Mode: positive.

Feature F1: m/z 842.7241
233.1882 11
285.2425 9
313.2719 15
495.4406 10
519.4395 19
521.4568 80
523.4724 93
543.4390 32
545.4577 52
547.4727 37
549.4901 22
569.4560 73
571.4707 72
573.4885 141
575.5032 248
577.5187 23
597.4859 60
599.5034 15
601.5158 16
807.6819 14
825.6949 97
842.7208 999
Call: Lipid: TG 50:5 (C53H92O6, [M+NH4]+). Sum composition; the individual chains are not resolved. It comes off at 9.8 min.
Fragment ions: 495.4406: C31H59O4+; 519.4395: C33H59O4+; 521.4568: C33H61O4+; 523.4724: C33H63O4+; 543.4390: C35H59O4+; 545.4577: C35H61O4+; 547.4727: C35H63O4+; 569.4560: C37H61O4+; 571.4707: C37H63O4+; 573.4885: C37H65O4+; 575.5032: C37H67O4+; 577.5187: C37H69O4+; 597.4859: C39H65O4+; 599.5034: C39H67O4+; 601.5158: C39H69O4+; 807.6819: C53H91O5+ (H2O + NH3 lost); 825.6949: C53H93O6+ (NH3 lost); 842.7208: precursor

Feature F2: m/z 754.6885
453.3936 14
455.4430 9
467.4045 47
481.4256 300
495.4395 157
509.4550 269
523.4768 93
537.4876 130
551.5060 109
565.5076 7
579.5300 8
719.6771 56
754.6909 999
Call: [M+NH4]+ of TG 43:0, C46H88O6 (rule-based lipid annotation). It comes off at 9.9 min.
Fragment ions: 453.3936: C28H53O4+; 481.4256: C30H57O4+; 495.4395: C31H59O4+; 509.4550: C32H61O4+; 537.4876: C34H65O4+; 551.5060: C35H67O4+; 754.6909: precursor

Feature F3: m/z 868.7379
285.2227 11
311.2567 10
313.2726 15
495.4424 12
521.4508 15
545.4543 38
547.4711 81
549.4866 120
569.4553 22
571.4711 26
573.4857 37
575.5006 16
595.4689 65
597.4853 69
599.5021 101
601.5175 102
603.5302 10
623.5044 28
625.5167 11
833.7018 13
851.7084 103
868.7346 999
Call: triacylglycerol; TG 52:6; C55H94O6; [M+NH4]+. It comes off at 9.9 min.
Fragment ions: 285.2227: C20H29O+; 311.2567: C19H35O3+; 313.2726: C19H37O3+; 495.4424: C31H59O4+; 545.4543: C35H61O4+; 547.4711: C35H63O4+; 549.4866: C35H65O4+; 569.4553: C37H61O4+; 571.4711: C37H63O4+; 573.4857: C37H65O4+; 575.5006: C37H67O4+; 595.4689: C39H63O4+; 597.4853: C39H65O4+; 599.5021: C39H67O4+; 601.5175: C39H69O4+; 623.5044: C41H67O4+; 625.5167: C41H69O4+; 833.7018: C55H93O5+ (H2O + NH3 lost); 851.7084: C55H95O6+ (NH3 lost); 868.7346: precursor

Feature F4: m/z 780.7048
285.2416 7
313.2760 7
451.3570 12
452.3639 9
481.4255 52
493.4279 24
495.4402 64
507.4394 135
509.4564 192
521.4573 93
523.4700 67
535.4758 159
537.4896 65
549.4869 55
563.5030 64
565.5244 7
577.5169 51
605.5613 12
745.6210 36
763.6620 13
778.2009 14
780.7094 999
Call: Lipid: TG 45:1 (C48H90O6, [M+NH4]+). Sum composition; the individual chains are not resolved. It comes off at 9.9 min.
Fragment ions: 481.4255: C30H57O4+; 493.4279: C31H57O4+; 495.4402: C31H59O4+; 507.4394: C32H59O4+; 509.4564: C32H61O4+; 521.4573: C33H61O4+; 523.4700: C33H63O4+; 537.4896: C34H65O4+; 549.4869: C35H65O4+; 563.5030: C36H67O4+; 577.5169: C37H69O4+; 780.7094: precursor

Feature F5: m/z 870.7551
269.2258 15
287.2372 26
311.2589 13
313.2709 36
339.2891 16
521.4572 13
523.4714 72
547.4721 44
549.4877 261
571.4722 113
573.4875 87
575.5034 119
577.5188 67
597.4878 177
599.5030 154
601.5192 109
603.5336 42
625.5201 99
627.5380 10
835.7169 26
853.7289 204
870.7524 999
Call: triacylglycerol; TG 52:5; C55H96O6; [M+NH4]+. Sum composition; the individual chains are not resolved. It comes off at 10.0 min.
Fragment ions: 269.2258: C20H29+; 287.2372: C20H31O+; 311.2589: C19H35O3+; 339.2891: C21H39O3+; 521.4572: C33H61O4+; 523.4714: C33H63O4+; 547.4721: C35H63O4+; 549.4877: C35H65O4+; 571.4722: C37H63O4+; 573.4875: C37H65O4+; 575.5034: C37H67O4+; 577.5188: C37H69O4+; 597.4878: C39H65O4+; 599.5030: C39H67O4+; 601.5192: C39H69O4+; 603.5336: C39H71O4+; 625.5201: C41H69O4+; 835.7169: C55H95O5+ (H2O + NH3 lost); 853.7289: C55H97O6+ (NH3 lost); 870.7524: precursor

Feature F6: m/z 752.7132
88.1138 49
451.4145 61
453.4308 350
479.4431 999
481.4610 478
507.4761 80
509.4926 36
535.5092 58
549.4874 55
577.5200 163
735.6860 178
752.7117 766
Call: Ion formula probably C47H94NO5+. It comes off at 10.2 min.
Fragment ions: 451.4145: C29H55O3+; 453.4308: C29H57O3+; 479.4431: C31H59O3+; 481.4610: C31H61O3+; 507.4761: C33H63O3+; 535.5092: C35H67O3+; 735.6860: C47H91O5+ (NH3 lost); 752.7117: precursor

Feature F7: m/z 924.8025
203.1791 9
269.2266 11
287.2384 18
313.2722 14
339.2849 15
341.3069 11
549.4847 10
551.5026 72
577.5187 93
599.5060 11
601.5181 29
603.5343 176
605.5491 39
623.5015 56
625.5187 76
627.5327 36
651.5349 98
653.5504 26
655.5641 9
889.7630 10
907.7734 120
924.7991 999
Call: triacylglycerol; TG 56:6; C59H102O6; [M+NH4]+. Sum composition; the individual chains are not resolved. It comes off at 10.4 min.
Fragment ions: 203.1791: C15H23+; 269.2266: C20H29+; 287.2384: C20H31O+; 313.2722: C19H37O3+; 341.3069: C21H41O3+; 549.4847: C35H65O4+; 551.5026: C35H67O4+; 577.5187: C37H69O4+; 599.5060: C39H67O4+; 601.5181: C39H69O4+; 603.5343: C39H71O4+; 605.5491: C39H73O4+; 623.5015: C41H67O4+; 625.5187: C41H69O4+; 627.5327: C41H71O4+; 651.5349: C43H71O4+; 653.5504: C43H73O4+; 655.5641: C43H75O4+; 889.7630: C59H101O5+ (H2O + NH3 lost); 907.7734: C59H103O6+ (NH3 lost); 924.7991: precursor

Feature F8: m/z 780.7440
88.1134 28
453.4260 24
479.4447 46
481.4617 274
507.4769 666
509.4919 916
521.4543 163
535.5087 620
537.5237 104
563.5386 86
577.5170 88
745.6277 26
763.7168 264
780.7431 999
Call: Likely formula C49H94O5 ([M+NH4]+, ion C49H98NO5+). Likely class: Glycerolipids. It comes off at 10.4 min.
Fragment ions: 479.4447: C31H59O3+; 481.4617: C31H61O3+; 507.4769: C33H63O3+; 509.4919: C33H65O3+; 535.5087: C35H67O3+; 537.5237: C35H69O3+; 563.5386: C37H71O3+; 763.7168: C49H95O5+ (NH3 lost); 780.7431: precursor

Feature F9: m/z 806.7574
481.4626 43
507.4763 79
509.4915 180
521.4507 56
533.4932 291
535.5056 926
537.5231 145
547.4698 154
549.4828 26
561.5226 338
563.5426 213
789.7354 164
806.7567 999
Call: Ion formula probably C51H100NO5+. It comes off at 10.5 min.
Fragment ions: 481.4626: C31H61O3+; 507.4763: C33H63O3+; 509.4915: C33H65O3+; 533.4932: C35H65O3+; 535.5056: C35H67O3+; 537.5231: C35H69O3+; 561.5226: C37H69O3+; 563.5426: C37H71O3+; 789.7354: C51H97O5+ (NH3 lost); 806.7567: precursor

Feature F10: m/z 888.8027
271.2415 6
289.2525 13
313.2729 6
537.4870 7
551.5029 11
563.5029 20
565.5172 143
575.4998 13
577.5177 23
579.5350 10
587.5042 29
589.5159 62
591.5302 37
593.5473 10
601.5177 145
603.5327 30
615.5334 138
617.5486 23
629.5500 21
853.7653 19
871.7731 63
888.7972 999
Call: Lipid: TG 53:3 (C56H102O6, [M+NH4]+). Only the total of carbons and double bonds is known. It comes off at 10.5 min.
Fragment ions: 271.2415: C20H31+; 289.2525: C20H33O+; 313.2729: C19H37O3+; 537.4870: C34H65O4+; 551.5029: C35H67O4+; 563.5029: C36H67O4+; 565.5172: C36H69O4+; 577.5177: C37H69O4+; 579.5350: C37H71O4+; 587.5042: C38H67O4+; 589.5159: C38H69O4+; 593.5473: C38H73O4+; 601.5177: C39H69O4+; 603.5327: C39H71O4+; 615.5334: C40H71O4+; 617.5486: C40H73O4+; 629.5500: C41H73O4+; 853.7653: C56H101O5+ (H2O + NH3 lost); 871.7731: C56H103O6+ (NH3 lost); 888.7972: precursor

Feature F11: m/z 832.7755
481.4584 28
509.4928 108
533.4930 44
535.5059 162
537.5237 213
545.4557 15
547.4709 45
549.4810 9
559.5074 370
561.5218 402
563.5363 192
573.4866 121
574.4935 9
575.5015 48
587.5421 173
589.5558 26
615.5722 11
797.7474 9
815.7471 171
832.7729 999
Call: Ion formula probably C53H102NO5+. It comes off at 10.5 min.
Fragment ions: 509.4928: C33H65O3+; 533.4930: C35H65O3+; 535.5059: C35H67O3+; 537.5237: C35H69O3+; 547.4709: C35H63O4+; 559.5074: C37H67O3+; 561.5218: C37H69O3+; 575.5015: C37H67O4+; 587.5421: C39H71O3+; 589.5558: C39H73O3+; 815.7471: C53H99O5+ (NH3 lost); 832.7729: precursor

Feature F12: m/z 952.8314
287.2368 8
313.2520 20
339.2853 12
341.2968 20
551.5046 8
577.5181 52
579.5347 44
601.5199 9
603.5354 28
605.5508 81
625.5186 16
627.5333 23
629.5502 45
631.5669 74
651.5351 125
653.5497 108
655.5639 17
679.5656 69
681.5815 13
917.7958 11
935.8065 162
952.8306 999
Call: triacylglycerol; TG 58:6; C61H106O6; [M+NH4]+. Sum composition; the individual chains are not resolved. It comes off at 10.6 min.
Fragment ions: 287.2368: C20H31O+; 313.2520: C22H33O+; 551.5046: C35H67O4+; 577.5181: C37H69O4+; 579.5347: C37H71O4+; 601.5199: C39H69O4+; 603.5354: C39H71O4+; 605.5508: C39H73O4+; 625.5186: C41H69O4+; 627.5333: C41H71O4+; 629.5502: C41H73O4+; 631.5669: C41H75O4+; 651.5351: C43H71O4+; 653.5497: C43H73O4+; 655.5639: C43H75O4+; 679.5656: C45H75O4+; 681.5815: C45H77O4+; 917.7958: C61H105O5+ (H2O + NH3 lost); 935.8065: C61H107O6+ (NH3 lost); 952.8306: precursor

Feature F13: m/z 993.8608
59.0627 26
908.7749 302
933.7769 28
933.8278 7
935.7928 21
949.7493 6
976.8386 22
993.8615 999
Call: Ion formula C63H113N2O6+; adduct and structure open. Another ion of the same compound would help confirm this. It comes off at 10.6 min.
Fragment ions: 908.7749: C58H102NO6+ (C5H11N lost); 976.8386: C63H110NO6+ (NH3 lost); 993.8615: precursor

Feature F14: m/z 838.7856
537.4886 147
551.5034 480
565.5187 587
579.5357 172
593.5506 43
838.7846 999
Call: Level 3: TG 49:0 | C52H100O6 | [M+NH4]+. Sum composition; the individual chains are not resolved. It comes off at 10.6 min.
Fragment ions: 537.4886: C34H65O4+; 551.5034: C35H67O4+; 565.5187: C36H69O4+; 579.5357: C37H71O4+; 593.5506: C38H73O4+; 838.7846: precursor

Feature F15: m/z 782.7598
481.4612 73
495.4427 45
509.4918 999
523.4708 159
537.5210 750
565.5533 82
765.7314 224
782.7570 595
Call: Likely formula C49H96O5 ([M+NH4]+, ion C49H100NO5+). Likely class: Glycerolipids. It comes off at 10.7 min.
Fragment ions: 481.4612: C31H61O3+; 509.4918: C33H65O3+; 537.5210: C35H69O3+; 565.5533: C37H73O3+; 765.7314: C49H97O5+ (NH3 lost); 782.7570: precursor

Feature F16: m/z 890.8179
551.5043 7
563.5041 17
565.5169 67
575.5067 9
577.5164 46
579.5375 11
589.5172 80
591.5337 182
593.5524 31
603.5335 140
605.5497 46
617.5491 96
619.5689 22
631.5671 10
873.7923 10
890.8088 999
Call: triacylglycerol; TG 53:2; C56H104O6; [M+NH4]+. Only the total of carbons and double bonds is known. It comes off at 10.7 min.
Fragment ions: 551.5043: C35H67O4+; 563.5041: C36H67O4+; 565.5169: C36H69O4+; 575.5067: C37H67O4+; 577.5164: C37H69O4+; 579.5375: C37H71O4+; 589.5172: C38H69O4+; 591.5337: C38H71O4+; 593.5524: C38H73O4+; 603.5335: C39H71O4+; 605.5497: C39H73O4+; 617.5491: C40H73O4+; 619.5689: C40H75O4+; 631.5671: C41H75O4+; 873.7923: C56H105O6+ (NH3 lost); 890.8088: precursor

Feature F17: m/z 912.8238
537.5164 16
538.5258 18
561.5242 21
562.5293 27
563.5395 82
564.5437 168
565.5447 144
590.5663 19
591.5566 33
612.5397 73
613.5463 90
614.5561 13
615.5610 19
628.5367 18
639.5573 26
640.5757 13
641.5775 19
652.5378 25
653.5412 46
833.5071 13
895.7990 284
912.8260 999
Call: No annotation. It comes off at 10.7 min.

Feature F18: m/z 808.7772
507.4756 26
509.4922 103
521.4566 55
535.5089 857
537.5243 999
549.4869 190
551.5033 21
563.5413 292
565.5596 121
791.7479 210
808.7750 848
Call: Likely formula C51H98O5 ([M+NH4]+, ion C51H102NO5+). Likely class: Glycerolipids. It comes off at 10.7 min.
Fragment ions: 509.4922: C33H65O3+; 535.5089: C35H67O3+; 537.5243: C35H69O3+; 563.5413: C37H71O3+; 791.7479: C51H99O5+ (NH3 lost); 808.7750: precursor

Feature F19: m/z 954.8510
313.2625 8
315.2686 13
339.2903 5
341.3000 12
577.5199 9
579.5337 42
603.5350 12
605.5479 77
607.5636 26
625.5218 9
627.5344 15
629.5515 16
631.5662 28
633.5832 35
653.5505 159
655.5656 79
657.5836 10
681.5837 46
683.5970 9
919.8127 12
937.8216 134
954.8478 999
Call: Lipid: TG 58:5 (C61H108O6, [M+NH4]+). Sum composition; the individual chains are not resolved. It comes off at 10.7 min.
Fragment ions: 315.2686: C22H35O+; 577.5199: C37H69O4+; 579.5337: C37H71O4+; 603.5350: C39H71O4+; 605.5479: C39H73O4+; 607.5636: C39H75O4+; 625.5218: C41H69O4+; 627.5344: C41H71O4+; 629.5515: C41H73O4+; 631.5662: C41H75O4+; 633.5832: C41H77O4+; 653.5505: C43H73O4+; 655.5656: C43H75O4+; 657.5836: C43H77O4+; 681.5837: C45H77O4+; 683.5970: C45H79O4+; 919.8127: C61H107O5+ (H2O + NH3 lost); 937.8216: C61H109O6+ (NH3 lost); 954.8478: precursor

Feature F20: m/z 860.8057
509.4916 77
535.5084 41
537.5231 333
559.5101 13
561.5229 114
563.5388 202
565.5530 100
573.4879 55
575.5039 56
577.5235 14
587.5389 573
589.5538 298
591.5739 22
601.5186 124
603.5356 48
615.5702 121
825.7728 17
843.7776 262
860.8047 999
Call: Likely formula C55H102O5 ([M+NH4]+, ion C55H106NO5+). Likely class: Glycerolipids. It comes off at 10.8 min.
Fragment ions: 509.4916: C33H65O3+; 535.5084: C35H67O3+; 537.5231: C35H69O3+; 561.5229: C37H69O3+; 563.5388: C37H71O3+; 565.5530: C37H73O3+; 575.5039: C37H67O4+; 587.5389: C39H71O3+; 589.5538: C39H73O3+; 603.5356: C39H71O4+; 615.5702: C41H75O3+; 843.7776: C55H103O5+ (NH3 lost); 860.8047: precursor

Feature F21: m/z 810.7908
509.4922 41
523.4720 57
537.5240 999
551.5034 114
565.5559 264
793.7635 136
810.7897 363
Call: Ion formula probably C51H104NO5+. It comes off at 10.9 min.
Fragment ions: 509.4922: C33H65O3+; 537.5240: C35H69O3+; 565.5559: C37H73O3+; 793.7635: C51H101O5+ (NH3 lost); 810.7897: precursor

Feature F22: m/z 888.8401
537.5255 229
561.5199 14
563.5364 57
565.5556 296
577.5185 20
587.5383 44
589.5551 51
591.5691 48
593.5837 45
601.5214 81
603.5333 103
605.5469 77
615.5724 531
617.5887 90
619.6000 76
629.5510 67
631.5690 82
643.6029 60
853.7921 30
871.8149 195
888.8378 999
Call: Ion formula probably C57H110NO5+. It comes off at 11.0 min.
Fragment ions: 537.5255: C35H69O3+; 565.5556: C37H73O3+; 587.5383: C39H71O3+; 589.5551: C39H73O3+; 591.5691: C39H75O3+; 593.5837: C39H77O3+; 603.5333: C39H71O4+; 605.5469: C39H73O4+; 615.5724: C41H75O3+; 617.5887: C41H77O3+; 619.6000: C41H79O3+; 631.5690: C41H75O4+; 643.6029: C43H79O3+; 871.8149: C57H107O5+ (NH3 lost); 888.8378: precursor

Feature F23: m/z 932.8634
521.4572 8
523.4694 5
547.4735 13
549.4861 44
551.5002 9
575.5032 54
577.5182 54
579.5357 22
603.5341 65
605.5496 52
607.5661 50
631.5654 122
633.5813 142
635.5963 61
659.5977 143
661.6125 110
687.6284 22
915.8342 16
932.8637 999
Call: Lipid: TG 56:2 (C59H110O6, [M+NH4]+). Sum composition; the individual chains are not resolved. It comes off at 11.0 min.
Fragment ions: 521.4572: C33H61O4+; 547.4735: C35H63O4+; 549.4861: C35H65O4+; 551.5002: C35H67O4+; 575.5032: C37H67O4+; 577.5182: C37H69O4+; 579.5357: C37H71O4+; 603.5341: C39H71O4+; 605.5496: C39H73O4+; 607.5661: C39H75O4+; 631.5654: C41H75O4+; 633.5813: C41H77O4+; 635.5963: C41H79O4+; 659.5977: C43H79O4+; 661.6125: C43H81O4+; 687.6284: C45H83O4+; 915.8342: C59H111O6+ (NH3 lost); 932.8637: precursor

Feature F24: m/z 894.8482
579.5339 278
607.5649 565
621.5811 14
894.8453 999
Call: [M+NH4]+ of TG 53:0, C56H108O6 (rule-based lipid annotation). It comes off at 11.1 min.
Fragment ions: 579.5339: C37H71O4+; 607.5649: C39H75O4+; 894.8453: precursor

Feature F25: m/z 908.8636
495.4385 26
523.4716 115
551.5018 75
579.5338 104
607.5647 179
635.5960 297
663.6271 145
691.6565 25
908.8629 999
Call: [M+NH4]+ of TG 54:0, C57H110O6 (rule-based lipid annotation). Only the total of carbons and double bonds is known. It comes off at 11.2 min.
Fragment ions: 495.4385: C31H59O4+; 523.4716: C33H63O4+; 551.5018: C35H67O4+; 579.5338: C37H71O4+; 607.5647: C39H75O4+; 635.5960: C41H79O4+; 663.6271: C43H83O4+; 691.6565: C45H87O4+; 908.8629: precursor

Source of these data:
Sample origin: Homo sapiens
Genotype: ACADM knockdown (shACADM6)
Material: cultured cells
Strain: GSC 8-11
Project: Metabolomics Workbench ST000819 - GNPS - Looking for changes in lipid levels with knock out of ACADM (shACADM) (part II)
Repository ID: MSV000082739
